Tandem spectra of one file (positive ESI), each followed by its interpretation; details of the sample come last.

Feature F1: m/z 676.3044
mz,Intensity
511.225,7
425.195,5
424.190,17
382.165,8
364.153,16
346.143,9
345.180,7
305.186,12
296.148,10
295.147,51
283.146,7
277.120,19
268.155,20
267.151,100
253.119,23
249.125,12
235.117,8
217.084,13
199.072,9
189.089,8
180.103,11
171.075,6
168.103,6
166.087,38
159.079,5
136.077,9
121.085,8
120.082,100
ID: Ion C35H42N5O9+, likely [M+H]+ of C35H41N5O9; structure open. Class: Carboxylic acids and derivatives. (p = 0.96). RT = 283 s.
Chance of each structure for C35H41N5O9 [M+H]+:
- NC(Cc1ccccc1)C(=O)NC(Cc1ccccc1)C(=O)NC(CCC(=O)O)C(=O)NC(CO)C(=O)NC(Cc1ccccc1)C(=O)O (in silico) (0.20)
- something else (0.80)
Annotated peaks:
- 424.190 C28H26NO3+
- 346.143 C22H20NO3+
- 345.180 C19H25N2O4+
- 305.186 C17H25N2O3+
- 295.147 C23H19+
- 253.119 C12H17N2O4+
- 199.072 C8H11N2O4+
- 180.103 C10H14NO2+
- 171.075 C7H11N2O3+
- 168.103 C9H14NO2+

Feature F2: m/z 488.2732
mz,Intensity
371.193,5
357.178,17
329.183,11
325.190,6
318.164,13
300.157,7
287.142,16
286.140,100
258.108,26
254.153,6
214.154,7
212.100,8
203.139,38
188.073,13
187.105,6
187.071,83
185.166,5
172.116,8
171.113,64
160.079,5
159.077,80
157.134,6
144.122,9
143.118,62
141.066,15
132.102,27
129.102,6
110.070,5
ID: Ion C21H38N5O8+, likely [M+H]+ of C21H37N5O8; structure open. (p = 0.99). RT = 169 s.
Chance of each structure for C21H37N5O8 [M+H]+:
- CC(C)CC(NC(=O)C(C)NC(=O)C(CC(=O)O)NC(=O)C(C)NC(=O)C(N)C(C)C)C(=O)O (in silico) (0.08)
- CCC(C)C(NC(=O)C(C)NC(=O)C(CC(=O)O)NC(=O)C(C)NC(=O)C(N)C(C)C)C(=O)O (in silico) (0.03)
- something else (0.89)
Annotated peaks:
- 371.193 C16H27N4O6+
- 325.190 C20H25N2O2+
- 318.164 C13H24N3O6+
- 258.108 C10H16N3O5+
- 254.153 C17H20NO+
- 214.154 C10H20N3O2+
- 203.139 C9H19N2O3+
- 187.071 C7H11N2O4+
- 185.166 C10H21N2O+
- 171.113 C8H15N2O2+
- 159.077 C6H11N2O3+
- 157.134 C8H17N2O+
- 143.118 C7H15N2O+
- 141.066 C6H9N2O2+
- 132.102 C6H14NO2+
- 129.102 C6H13N2O+
- 110.070 C5H8N3+

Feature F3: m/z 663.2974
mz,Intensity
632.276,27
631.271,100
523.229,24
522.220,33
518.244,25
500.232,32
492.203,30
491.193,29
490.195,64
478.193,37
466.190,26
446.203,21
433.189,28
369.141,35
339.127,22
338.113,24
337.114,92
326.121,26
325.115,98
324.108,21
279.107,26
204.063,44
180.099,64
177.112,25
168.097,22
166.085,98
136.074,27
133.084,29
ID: Ion C35H43N4O9+, likely [M+H]+ of C35H42N4O9; structure open. Class: Tetrapyrroles and derivatives. (p = 0.91). RT = 313 s.
Chance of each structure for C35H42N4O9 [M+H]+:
- COC(=O)C1C(=O)c2c([nH]c(Cc3[nH]c(C=O)c(C)c3CCO)c2C)C1c1[nH]c(CC2NC(=O)C(CCO)=C2C)c(C)c1CCC(=O)O (in silico) (0.22)
- something else (0.78)
Annotated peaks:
- 631.271 C34H39N4O8+ loss of CH4O
- 523.229 C30H35O8+
- 522.220 C28H32N3O7+
- 500.232 C33H30N3O2+
- 492.203 C28H30NO7+
- 491.193 C26H27N4O6+
- 490.195 C27H28N3O6+
- 339.127 C14H19N4O6+
- 338.113 C18H16N3O4+
- 337.114 C14H17N4O6+
- 324.108 C15H18NO7+
- 168.097 C4H14N3O4+

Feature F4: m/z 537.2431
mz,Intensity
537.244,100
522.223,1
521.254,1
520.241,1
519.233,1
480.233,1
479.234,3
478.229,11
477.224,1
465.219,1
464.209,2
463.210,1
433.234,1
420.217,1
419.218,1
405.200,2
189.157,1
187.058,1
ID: C25H30FN10O3+ fits the precursor and fragments; [M+H]+ of C25H29FN10O3. Structure not assigned. RT = 632 s.
Annotated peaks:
- 537.244 C25H30FN10O3+ (precursor)
- 519.233 C25H28FN10O2+ loss of H2O
- 478.229 C23H28N9O3+ loss of C2H2FN
- 477.224 C23H26FN10O+ loss of C2H4O2
- 405.200 C22H25N6O2+

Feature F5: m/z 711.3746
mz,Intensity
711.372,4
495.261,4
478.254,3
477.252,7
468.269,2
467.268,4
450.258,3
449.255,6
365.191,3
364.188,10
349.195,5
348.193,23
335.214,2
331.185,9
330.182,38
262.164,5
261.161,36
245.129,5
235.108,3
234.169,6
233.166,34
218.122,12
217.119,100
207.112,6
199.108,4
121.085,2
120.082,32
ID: Ion C36H51N6O9+, likely [M+H]+ of C36H50N6O9; structure open. Class: Polypeptides. (p = 0.96). RT = 292 s.
Annotated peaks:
- 711.372 C36H51N6O9+ (precursor)
- 261.161 C15H21N2O2+
- 245.129 C14H17N2O2+
- 233.166 C14H21N2O+
- 207.112 C11H15N2O2+
- 199.108 C9H15N2O3+
- 120.082 C8H10N+

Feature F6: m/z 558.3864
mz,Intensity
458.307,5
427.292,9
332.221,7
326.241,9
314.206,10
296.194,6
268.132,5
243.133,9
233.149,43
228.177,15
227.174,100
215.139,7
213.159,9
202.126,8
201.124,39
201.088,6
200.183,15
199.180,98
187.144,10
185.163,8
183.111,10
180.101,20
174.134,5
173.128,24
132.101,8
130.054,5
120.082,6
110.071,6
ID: Ion C27H52N5O7+, likely [M+H]+ of C27H51N5O7; structure open. (p = 0.97). RT = 294 s.
Annotated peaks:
- 458.307 C24H44NO7+
- 314.206 C15H28N3O4+
- 268.132 C17H18NO2+
- 243.133 C11H19N2O4+
- 233.149 C10H21N2O4+
- 227.174 C12H23N2O2+
- 215.139 C10H19N2O3+
- 213.159 C11H21N2O2+
- 201.124 C9H17N2O3+
- 201.088 C8H13N2O4+
- 199.180 C11H23N2O+
- 187.144 C9H19N2O2+
- 180.101 C10H14NO2+
- 173.128 C8H17N2O2+
- 132.101 C6H14NO2+
- 110.071 C5H8N3+

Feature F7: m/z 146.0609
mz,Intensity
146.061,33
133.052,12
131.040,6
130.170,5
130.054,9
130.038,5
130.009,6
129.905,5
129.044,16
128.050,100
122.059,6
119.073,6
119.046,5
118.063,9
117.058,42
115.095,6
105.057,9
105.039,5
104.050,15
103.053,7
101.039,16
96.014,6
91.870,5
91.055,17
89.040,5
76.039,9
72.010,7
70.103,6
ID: The ion is C9H8NO+. (p = 0.97). RT = 182 s.
Annotated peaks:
- 146.061 C9H8NO+ (precursor)
- 128.050 C9H6N+ loss of H2O
- 104.050 C7H6N+ loss of C2H2O
- 103.053 C8H7+ loss of HNCO
- 101.039 C8H5+ loss of CH3NO

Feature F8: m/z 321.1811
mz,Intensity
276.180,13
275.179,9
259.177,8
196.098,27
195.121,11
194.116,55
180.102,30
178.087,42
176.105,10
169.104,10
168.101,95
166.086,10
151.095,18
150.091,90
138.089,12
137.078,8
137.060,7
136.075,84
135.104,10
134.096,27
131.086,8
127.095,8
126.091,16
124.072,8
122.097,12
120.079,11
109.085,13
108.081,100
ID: The ion is C17H25N2O4+. (p = 0.99). RT = 307 s.
Annotated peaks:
- 196.098 C10H14NO3+
- 194.116 C11H16NO2+
- 180.102 C10H14NO2+
- 178.087 C10H12NO2+
- 168.101 C9H14NO2+
- 166.086 C9H12NO2+
- 150.091 C9H12NO+
- 137.060 C8H9O2+
- 136.075 C8H10NO+
- 134.096 C9H12N+
- 131.086 C10H11+
- 126.091 C7H12NO+
- 122.097 C8H12N+
- 108.081 C7H10N+

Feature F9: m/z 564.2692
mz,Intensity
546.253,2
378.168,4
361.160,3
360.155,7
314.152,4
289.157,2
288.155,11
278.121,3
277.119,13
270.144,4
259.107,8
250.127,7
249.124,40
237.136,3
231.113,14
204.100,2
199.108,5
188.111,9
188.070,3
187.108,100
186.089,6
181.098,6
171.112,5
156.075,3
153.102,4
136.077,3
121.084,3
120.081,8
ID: Ion C26H38N5O9+, likely [M+H]+ of C26H37N5O9; structure open. Class: Polypeptides. (p = 0.98). RT = 170 s.
Chance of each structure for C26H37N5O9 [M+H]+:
- CC(NC(=O)C1CCCN1C(=O)C(NC(=O)C(Cc1ccccc1)NC(=O)C(N)CCC(=O)O)C(C)O)C(=O)O (in silico) (0.20)
- something else (0.80)
Annotated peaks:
- 314.152 C17H20N3O3+
- 288.155 C12H22N3O5+
- 277.119 C14H17N2O4+
- 270.144 C12H20N3O4+
- 259.107 C14H15N2O3+
- 249.124 C13H17N2O3+
- 231.113 C13H15N2O2+
- 199.108 C9H15N2O3+
- 187.108 C8H15N2O3+
- 171.112 C8H15N2O2+
- 120.081 C8H10N+

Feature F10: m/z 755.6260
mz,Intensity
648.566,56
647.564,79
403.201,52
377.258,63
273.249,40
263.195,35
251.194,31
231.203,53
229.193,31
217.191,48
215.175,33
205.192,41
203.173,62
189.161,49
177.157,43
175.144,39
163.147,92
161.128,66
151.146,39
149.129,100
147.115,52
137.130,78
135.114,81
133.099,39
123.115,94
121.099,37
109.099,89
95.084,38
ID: Not annotated. RT = 559 s

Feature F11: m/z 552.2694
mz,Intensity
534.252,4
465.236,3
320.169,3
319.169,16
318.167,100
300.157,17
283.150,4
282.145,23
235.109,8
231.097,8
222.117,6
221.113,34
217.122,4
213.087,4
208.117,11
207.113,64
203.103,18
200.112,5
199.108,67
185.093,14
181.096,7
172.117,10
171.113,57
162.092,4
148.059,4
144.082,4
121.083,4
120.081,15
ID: Ion C25H38N5O9+, likely [M+H]+ of C25H37N5O9; structure open. Class: Polypeptides. (p = 0.92). RT = 173 s.
Chance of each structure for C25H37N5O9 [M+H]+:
- CC(O)C(NC(=O)C(NC(=O)C1CCCN1C(=O)C(Cc1ccccc1)NC(=O)C(N)CO)C(C)O)C(=O)O (in silico) (0.19)
- something else (0.81)
Annotated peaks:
- 300.157 C18H22NO3+
- 282.145 C13H20N3O4+
- 235.109 C12H15N2O3+
- 231.097 C9H15N2O5+
- 221.113 C8H17N2O5+
- 213.087 C9H13N2O4+
- 207.113 C11H15N2O2+
- 203.103 C8H15N2O4+
- 199.108 C9H15N2O3+
- 185.093 C8H13N2O3+
- 181.096 C9H13N2O2+
- 171.113 C8H15N2O2+
- 162.092 C10H12NO+
- 120.081 C8H10N+

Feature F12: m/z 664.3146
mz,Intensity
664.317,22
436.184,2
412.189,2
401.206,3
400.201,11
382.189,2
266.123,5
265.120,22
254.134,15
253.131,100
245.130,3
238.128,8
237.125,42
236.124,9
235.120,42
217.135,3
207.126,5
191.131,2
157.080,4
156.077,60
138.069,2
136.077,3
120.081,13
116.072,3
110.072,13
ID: Formula C36H38FN9O3 ([M+H]+), rings plus double bonds: 22. No structure assigned. RT = 185 s.
Annotated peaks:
- 664.317 C36H39FN9O3+ (precursor)
- 207.126 C7H16FN4O2+

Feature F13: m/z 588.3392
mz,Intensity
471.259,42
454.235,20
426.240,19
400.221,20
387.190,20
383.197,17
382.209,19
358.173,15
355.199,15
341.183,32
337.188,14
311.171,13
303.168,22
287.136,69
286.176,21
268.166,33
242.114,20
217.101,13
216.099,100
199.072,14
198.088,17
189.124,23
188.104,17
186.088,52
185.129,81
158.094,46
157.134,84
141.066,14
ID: Ion C25H46N7O9+, likely [M+H]+ of C25H45N7O9; structure open. (p = 0.99). RT = 181 s.
Annotated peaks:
- 387.190 C16H27N4O7+
- 383.197 C22H27N2O4+
- 358.173 C14H24N5O6+
- 355.199 C16H27N4O5+
- 341.183 C15H25N4O5+
- 337.188 C16H25N4O4+
- 198.088 C8H12N3O3+
- 189.124 C8H17N2O3+
- 185.129 C9H17N2O2+
- 157.134 C8H17N2O+
- 141.066 C6H9N2O2+

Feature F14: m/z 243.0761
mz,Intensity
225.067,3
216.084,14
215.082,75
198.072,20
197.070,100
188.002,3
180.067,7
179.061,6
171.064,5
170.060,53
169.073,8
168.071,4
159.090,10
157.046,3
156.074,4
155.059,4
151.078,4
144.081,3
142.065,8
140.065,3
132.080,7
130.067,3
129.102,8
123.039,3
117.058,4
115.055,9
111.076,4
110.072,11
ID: Ion C13H11N2O3+, likely [M+H]+ of C13H10N2O3; structure open. (p = 0.97). RT = 157 s.
Chance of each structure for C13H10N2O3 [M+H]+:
- Cc1nc(C(=O)O)cc2c1[nH]c1ccc(O)cc12 (in silico) (0.08)
- 5-(6-hydroxy-1H-indol-3-yl)-1H-pyrrole-2-carboxylic acid, O=C(O)c1ccc(-c2c[nH]c3cc(O)ccc23)[nH]1 (0.04)
- Cc1nc(C(=O)O)cc2c1[nH]c1cc(O)ccc12 (in silico) (0.03)
- 5-(4-hydroxy-1H-indol-3-yl)-1H-pyrrole-2-carboxylic acid, O=C(O)c1ccc(-c2c[nH]c3cccc(O)c23)[nH]1 (0.03)
- something else (0.82)
Annotated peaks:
- 215.082 C12H11N2O2+ loss of CO
- 197.070 C12H9N2O+ loss of CH2O2
- 179.061 C12H7N2+ loss of CH2O2 + H2O
- 170.060 C11H8NO+ loss of C2H3NO2
- 159.090 C10H11N2+ loss of C3O3
- 155.059 C10H7N2+ loss of C3H4O3
- 142.065 C10H8N+
- 115.055 C9H7+

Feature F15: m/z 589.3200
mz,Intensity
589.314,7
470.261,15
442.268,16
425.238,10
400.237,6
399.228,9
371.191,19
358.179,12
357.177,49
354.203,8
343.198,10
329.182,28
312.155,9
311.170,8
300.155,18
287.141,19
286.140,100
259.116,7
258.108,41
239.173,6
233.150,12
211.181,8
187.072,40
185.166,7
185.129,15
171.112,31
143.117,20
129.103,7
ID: Ion C25H45N6O10+, likely [M+H]+ of C25H44N6O10; structure open. Class: Carboxylic acids and derivatives. (p = 0.98). RT = 159 s.
Annotated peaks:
- 589.314 C25H45N6O10+ (precursor)
- 470.261 C21H36N5O7+
- 400.237 C14H34N5O8+
- 399.228 C23H31N2O4+
- 312.155 C14H22N3O5+
- 300.155 C13H22N3O5+
- 286.140 C12H20N3O5+
- 258.108 C10H16N3O5+
- 211.181 C12H23N2O+
- 185.166 C10H21N2O+
- 185.129 C9H17N2O2+
- 171.112 C8H15N2O2+
- 143.117 C7H15N2O+
- 129.103 C6H13N2O+

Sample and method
Listed for the study as a whole: Homo sapiens, Rattus norvegicus
Acquired on: maXis
Preparation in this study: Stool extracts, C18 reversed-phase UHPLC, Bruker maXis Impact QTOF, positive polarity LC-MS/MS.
Material: stool
Method: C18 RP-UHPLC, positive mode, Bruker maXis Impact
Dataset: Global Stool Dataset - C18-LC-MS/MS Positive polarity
